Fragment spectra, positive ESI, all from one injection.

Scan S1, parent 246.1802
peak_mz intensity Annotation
246.180 15 precursor
229.117 11
200.128 9
183.113 11
148.061 18
147.113 32 C6H15N2O2+ (C5H9NO lost)
147.077 15 C5H11N2O3+ (C6H13N lost)
133.061 21 C4H9N2O3+
130.086 26 C6H12NO2+
130.050 12 C5H8NO3+
129.102 39 C6H13N2O+
116.071 7 C5H10NO2+
86.096 100 C5H12N+
84.081 61 C5H10N+
84.044 13 C4H6NO+
74.060 7 C3H8NO+
72.081 95 C4H10N+
70.065 11 C4H8N+
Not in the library, but it fragments like Lysyl-Isoleucine (CCC(C)C(NC(=O)C(N)CCCCN)C(=O)O) offset by -14.0157 = -CH2. Likely C11H23N3O3, observed as [M+H]+. Most simply one CH2 fewer (demethylated form or lower homolog), position undetermined. The formula is firmer than the structure. It comes off at 0.4 min.

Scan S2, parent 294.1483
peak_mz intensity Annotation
277.116 7
276.135 17
231.113 7
166.086 13 C9H12NO2+
148.061 11
147.113 11
138.055 7 C7H8NO2+
136.076 7 C8H10NO+
130.087 10 C6H12NO2+
129.102 17
120.081 100 C8H10N+
114.066 14
86.097 74 C5H12N+
84.081 30 C5H10N+
84.045 15 C4H6NO+
83.061 11
72.081 17 C4H10N+
70.065 13 C4H8N+
Level 4: C19H19NO2 | [M+H]+. It comes off at 0.8 min.

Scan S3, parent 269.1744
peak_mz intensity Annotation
269.174 100 precursor
251.164 39 C15H23O3+ (H2O lost)
233.153 63 C15H21O2+ (2 H2O lost)
215.143 26 C15H19O+ (3 H2O lost)
193.123 28 C12H17O2+ (C3H8O2 lost)
191.143 33 C13H19O+ (C2H6O3 lost)
187.148 20 C14H19+ (CH6O4 lost)
179.107 35
175.112 20 C12H15O+ (C3H10O3 lost)
173.133 27 C13H17+ (C2H8O4 lost)
151.112 28 C10H15O+
135.081 34 C9H11O+
133.101 27 C10H13+
109.101 21 C8H13+
107.086 25 C8H11+
95.085 26 C7H11+
93.070 23 C7H9+
81.070 25 C6H9+
Level 3: related to the [M+H-H2O]+ ion of Dihydroartemisinin, CC1CCC2C(C)C(O)OC3OC4(C)CCC1C32OO4, with +H2 (+2.0157 Da). Ion formula C15H25O4+. The formula is firmer than the structure. It comes off at 2.2 min.

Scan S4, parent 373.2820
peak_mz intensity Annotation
373.282 16 precursor
260.197 8 C12H26N3O3+
201.124 6
200.140 9
199.181 19 C11H23N2O+
183.113 6 C9H15N2O2+
157.134 7
147.113 39 C6H15N2O2+
147.077 12
130.087 23 C6H12NO2+
130.050 7 C5H8NO3+
129.102 25 C6H13N2O+
110.071 6 C5H8N3+
86.097 100 C5H12N+
84.081 25 C5H10N+
84.045 8 C4H6NO+
72.081 15 C4H10N+
70.065 9 C4H8N+
Formula C18H36N4O4, ion [M+H]+. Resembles isoleucylisoleucyllysine (CCC(C)C(N)C(=O)NC(C(=O)NC(CCCCN)C(=O)O)C(C)CC) but not peak for peak; possibly an isomer. Compound class: Polypeptides. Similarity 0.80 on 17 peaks. It comes off at 0.6 min.

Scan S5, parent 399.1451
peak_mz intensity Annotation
298.096 15
251.096 14
250.093 100 C10H12N5O3+
137.046 12
136.062 79 C5H6N5+
133.097 9
130.087 6
129.102 5
116.071 10
110.071 8
102.055 47 C4H8NO2+
97.028 62 C5H5O2+
86.096 5
84.081 10
74.060 6 C3H8NO+
72.081 7
70.065 13
56.050 8 C3H6N+
C15H22N6O5S, [M+H]+: S-adenosyl-L-methionine or an isomer (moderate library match). c1nc2c(N)ncnc2n1C1OC(C[S+](C)CCC(N)C(=O)[O-])C(O)C1O. Belongs to Nucleosides, nucleotides, and analogues / 5-deoxyribonucleosides. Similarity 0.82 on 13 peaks. It comes off at 0.4 min.

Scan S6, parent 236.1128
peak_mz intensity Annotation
236.113 17 precursor
219.106 12
218.102 100 C9H16NO5+ (H2O lost)
200.092 32 C9H14NO4+ (2 H2O lost)
182.081 29 C9H12NO3+ (3 H2O lost)
164.071 9 C9H10NO2+ (H8O4 lost)
130.086 13 C6H12NO2+
129.102 14
110.071 8
98.060 16 C5H8NO+
97.028 16 C5H5O2+
87.044 19 C4H7O2+
86.096 21 C5H12N+
86.060 21 C4H8NO+
84.081 34 C5H10N+
72.081 29 C4H10N+
70.065 17 C4H8N+
60.045 9 C2H6NO+
Ion C9H18NO6+, likely [M+H]+ of C9H17NO6; structure open. It comes off at 0.4 min.

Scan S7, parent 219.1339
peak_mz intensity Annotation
219.135 6 precursor
173.129 6 C8H17N2O2+ (CH2O2 lost)
150.058 5
148.061 14 C5H10NO4+ (C4H9N lost)
130.086 5 C6H12NO2+ (C3H7NO2 lost)
130.050 5 C5H8NO3+ (C4H11NO lost)
129.102 5 C6H13N2O+ (C3H6O3 lost)
118.086 4 C5H12NO2+
104.053 9
90.055 6
87.100 7
86.096 100 C5H12N+
84.081 12 C5H10N+
84.044 6 C4H6NO+
74.060 20 C3H8NO+
72.081 26 C4H10N+
60.045 5 C2H6NO+
56.050 6
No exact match. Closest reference: Leu-Glu, CC(C)CC(N)C(=O)NC(CCC(=O)O)C(=O)O ([M+H]+ 261.1445), shifted by -42.0106 (-C2H2O). So [M+H]+ of C9H18N2O4. The scaffold is a hypothesis. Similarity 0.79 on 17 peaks. It comes off at 0.4 min.

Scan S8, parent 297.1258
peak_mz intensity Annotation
249.123 4 C13H17N2O3+ (CH4S lost)
218.154 3
166.086 14 C9H12NO2+ (*NC(Cc1ccccc1)C(=O)O)
137.080 3
136.076 6
129.102 5
120.081 22 C8H10N+ phenylalanine immonium
110.071 5
106.049 4
105.057 4
104.053 100 C4H10NS+ (*C(N)CCSC)
86.097 19 C5H12N+
84.081 12 C5H10N+
74.060 4 C3H8NO+
72.081 11 C4H10N+
70.065 8 C4H8N+
61.011 10 C2H5S+
56.050 39 C3H6N+
[M+H]+, C14H20N2O3S, CSCCC(N)C(=O)NC(Cc1ccccc1)C(=O)O, H-Met-Phe-OH [level 2]. It comes off at 2.2 min.

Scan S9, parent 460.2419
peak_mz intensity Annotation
234.109 10 C8H16N3O5+
201.124 14 C9H17N2O3+
201.088 11 C8H13N2O4+
197.129 13 C10H17N2O2+
188.071 15 C11H10NO2+
185.165 11 C10H21N2O+
183.113 10 C9H15N2O2+
173.092 10 C7H13N2O3+
136.076 22 C8H10NO+
129.102 16 C6H13N2O+
116.071 12 C5H10NO2+
102.055 17 C4H8NO2+
101.071 10 C4H9N2O+
86.096 100 C5H12N+
84.081 17 C5H10N+
84.044 12 C4H6NO+
72.081 61 C4H10N+
70.065 15 C4H8N+
The ion is C19H34N5O8+. It comes off at 1.5 min.

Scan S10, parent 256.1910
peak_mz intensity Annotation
256.191 100 precursor
238.180 14 C14H24NO2+ (H2O lost)
238.053 11
220.170 5 C14H22NO+ (2 H2O lost)
210.059 5
156.077 13
140.144 6 C9H18N+
130.087 4 C6H12NO2+
129.102 10
120.081 26 C8H10N+
110.071 15
98.096 15 C6H12N+
86.096 42 C5H12N+
84.081 20 C5H10N+
84.044 7 C4H6NO+
72.081 13 C4H10N+
70.065 20 C4H8N+
69.070 6 C5H9+
The ion is C14H26NO3+. It comes off at 2.0 min.

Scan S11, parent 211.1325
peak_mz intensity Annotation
211.131 25 precursor
193.123 26 C12H17O2+ (H2O lost)
175.112 11 C12H15O+ (2 H2O lost)
155.070 18 C8H11O3+ (*CC1C(=O)CCC1CC(=O)O)
152.071 13
151.112 56 C10H15O+ (*C1CCC(=O)C1CC=CCC)
147.117 23 C11H15+ (CH2O2 + H2O lost)
137.060 8 C8H9O2+ (C4H10O lost)
134.105 13
133.101 100 C10H13+ (C2H6O3 lost)
131.086 7 C10H11+ (C2H8O3 lost)
109.065 10 C7H9O+
105.070 13 C8H9+
93.070 12 C7H9+
91.054 13 C7H7+
84.081 10
81.070 7 C6H9+
69.071 11 C5H9+ (*CC=CCC)
Putatively Jasmonic acid (C12H18O3, [M+H]+): CCC=CCC1C(=O)CCC1CC(=O)O. (Lipids and lipid-like molecules > Fatty Acyls). It comes off at 2.3 min.

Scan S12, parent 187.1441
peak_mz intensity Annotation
169.097 19
168.066 12
163.940 12
146.060 32
145.134 54 C7H17N2O+ (C2H2O lost)
143.118 14
140.144 13
140.071 14
132.102 20
129.104 10
128.107 47 C7H14NO+ (C2H5NO lost)
123.946 9
100.076 13 C5H10NO+ (C4H9NO lost)
86.097 100 C5H12N+
84.081 26 C5H10N+
72.081 29 C4H10N+
69.070 11 C5H9+
55.935 11
Formula C9H18N2O2, ion [M+H]+. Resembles N-(5-acetamidopentyl)acetamide (CC(=O)NCCCCCNC(C)=O) but not peak for peak; possibly an isomer. It comes off at 1.1 min.

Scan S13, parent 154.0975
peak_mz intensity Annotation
154.097 36 precursor
142.035 2
137.091 2
136.087 22 C7H10N3+ (H2O lost)
131.019 5
130.017 5
122.071 3
119.019 4
113.090 2
112.087 31 C5H10N3+ (C2H2O lost)
110.071 34 C5H8N3+ (C2H4O lost)
107.001 2
102.022 4
100.024 2
96.063 6
95.060 100 C5H7N2+ (C2H5NO lost)
84.081 3
83.060 2
The ion is C7H12N3O+. It comes off at 0.4 min.

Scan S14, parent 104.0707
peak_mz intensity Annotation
104.071 8 precursor
100.024 4
97.008 1
88.047 6
88.039 2
87.044 100 C4H7O2+ (NH3 lost)
86.060 23 C4H8NO+ (H2O lost)
80.035 1
71.029 3
70.037 1
69.034 22 C4H5O+ (H2O + NH3 lost)
68.050 2 C4H6N+ (2 H2O lost)
61.011 7
60.081 8 C3H10N+ (CO2 lost)
60.045 10
58.066 30
56.965 1
56.050 3
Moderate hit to gamma-Aminobutyric acid, NCCCC(=O)O; C4H9NO2 as [M+H]+. The formula is firmer than the structure. The spectrum does not separate it from 3-aminoisobutanoic acid (CC(CN)C(=O)O). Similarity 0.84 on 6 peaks. It comes off at 0.8 min.

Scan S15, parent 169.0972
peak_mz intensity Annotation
169.097 62 precursor
152.071 57 C8H10NO2+ (NH3 lost)
151.087 85 C8H11N2O+ (H2O lost)
146.032 20
140.071 17 C7H10NO2+ (CH3N lost)
128.021 41
126.103 20
126.055 40 C6H8NO2+ (C2H5N lost)
125.073 17
124.089 27
124.078 17
110.073 23
109.076 100 C6H9N2+ (C2H4O2 lost)
96.069 28
95.060 62 C5H7N2+ (C3H6O2 lost)
86.097 40 C5H12N+ (C3HNO2 lost)
84.081 30 C5H10N+ (C3H3NO2 lost)
69.070 23 C5H9+
The ion is C8H13N2O2+. It comes off at 0.7 min.

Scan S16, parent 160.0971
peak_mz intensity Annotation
160.097 30 precursor
143.090 10
142.123 7
142.087 100 C7H12NO2+ (H2O lost)
124.076 11 C7H10NO+ (2 H2O lost)
120.081 7
116.071 9 C5H10NO2+ (C2H4O lost)
114.128 16
114.055 8 C5H8NO2+ (C2H6O lost)
113.071 8
98.060 75 C5H8NO+ (C2H6O2 lost)
86.097 23 C5H12N+ (C2H2O3 lost)
86.060 15 C4H8NO+ (C3H6O2 lost)
84.081 18 C5H10N+ (C2H4O3 lost)
84.045 8 C4H6NO+ (C3H8O2 lost)
70.065 18 C4H8N+ (C3H6O3 lost)
60.081 16 C3H10N+
58.066 8 C3H8N+
Ion C7H14NO3+, likely [M+H]+ of C7H13NO3; structure open. Class: Pyrrolidines. It comes off at 0.5 min.
Possible structures for C7H13NO3 [M+H]+ (probability): 0.19 1-(2,3-dihydroxypropyl)pyrrolidin-2-one, O=C1CCCN1CC(O)CO (in silico); 0.81 something else

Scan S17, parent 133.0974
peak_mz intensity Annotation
123.079 7
117.074 4
116.071 52 C5H10NO2+ (NH3 lost)
115.087 8 C5H11N2O+ (H2O lost)
112.022 3
98.060 6 C5H8NO+ (H2O + NH3 lost)
88.076 2
88.039 11 C3H6NO2+ (C2H7N lost)
87.100 5
86.096 48
74.060 5 C3H8NO+ (C2H5NO lost)
74.024 15 C2H4NO2+ (C3H9N lost)
73.029 2
72.045 3
71.069 5
71.049 2
70.065 100 C4H8N+ (CH5NO2 lost)
69.070 2
The ion is C5H13N2O2+. It comes off at 0.3 min.

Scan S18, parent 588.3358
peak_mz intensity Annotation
588.334 8 precursor
362.167 10 C13H24N5O7+
344.156 6 C13H22N5O6+
329.181 8
311.170 7
240.134 5 C11H18N3O3+
227.175 17 C12H23N2O2+
218.114 28
201.087 9
200.184 6
199.181 48 C11H23N2O+
198.088 16 C8H12N3O3+
147.077 73 C5H11N2O3+
130.050 25 C5H8NO3+
101.071 5 C4H9N2O+
87.100 5
86.096 100 C5H12N+
70.065 6 C4H8N+
Ion C25H46N7O9+, likely [M+H]+ of C25H45N7O9; structure open. Class: Polypeptides. It comes off at 1.8 min.

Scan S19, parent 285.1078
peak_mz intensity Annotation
250.071 78 C12H12NO5+ (H2O + NH3 lost)
232.061 38 C12H10NO4+ (2 H2O + NH3 lost)
225.087 46 C10H13N2O4+ (C2H4O2 lost)
222.076 33 C11H12NO4+ (CH5NO2 lost)
208.061 100 C10H10NO4+ (C2H7NO2 lost)
207.076 21 C10H11N2O3+ (C2H6O3 lost)
182.082 39 C9H12NO3+
180.066 45 C9H10NO3+
173.092 31 C7H13N2O3+
143.118 21
136.076 17 C8H10NO+
129.102 28 C6H13N2O+
116.071 53 C5H10NO2+
110.071 19
86.097 64 C5H12N+
84.081 45 C5H10N+
72.081 42 C4H10N+
70.065 56 C4H8N+
The ion is C12H17N2O6+. It comes off at 1.1 min.

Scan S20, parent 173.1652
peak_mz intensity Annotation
173.165 47 precursor
158.092 8
157.142 5
156.138 39 C9H18NO+ (NH3 lost)
130.098 8
129.102 5 C6H13N2O+ (C3H8 lost)
128.071 8
116.071 26
103.123 8 C5H15N2+ (C4H6O lost)
100.076 9 C5H10NO+ (C4H11N lost)
87.100 6
86.097 100 C5H12N+ (C4H9NO lost)
84.081 9 C5H10N+ (C4H11NO lost)
72.081 12 C4H10N+
71.049 7 C4H7O+
70.065 32 C4H8N+
60.081 10 C3H10N+
60.056 22
Ion C9H21N2O+, likely [M+H]+ of C9H20N2O; structure open. It comes off at 0.6 min.

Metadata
Organism or sample type: Mus musculus
Mass spectrometer: Q-Exactive
Preparation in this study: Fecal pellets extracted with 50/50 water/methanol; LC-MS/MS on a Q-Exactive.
Time: collection 1
Dose: 8 weeks
Genotype: LDLR knockout
Latitude and longitude as deposited: 32.84 N, 117.26 W
Cage: 2
Medium: high-fat diet
Treatment: intermittent hypoxia (IHH)
Extract: 50/50 water/methanol
Setting: In chamber
Material: feces
Title: Mouse Fecal Metabolites
MassIVE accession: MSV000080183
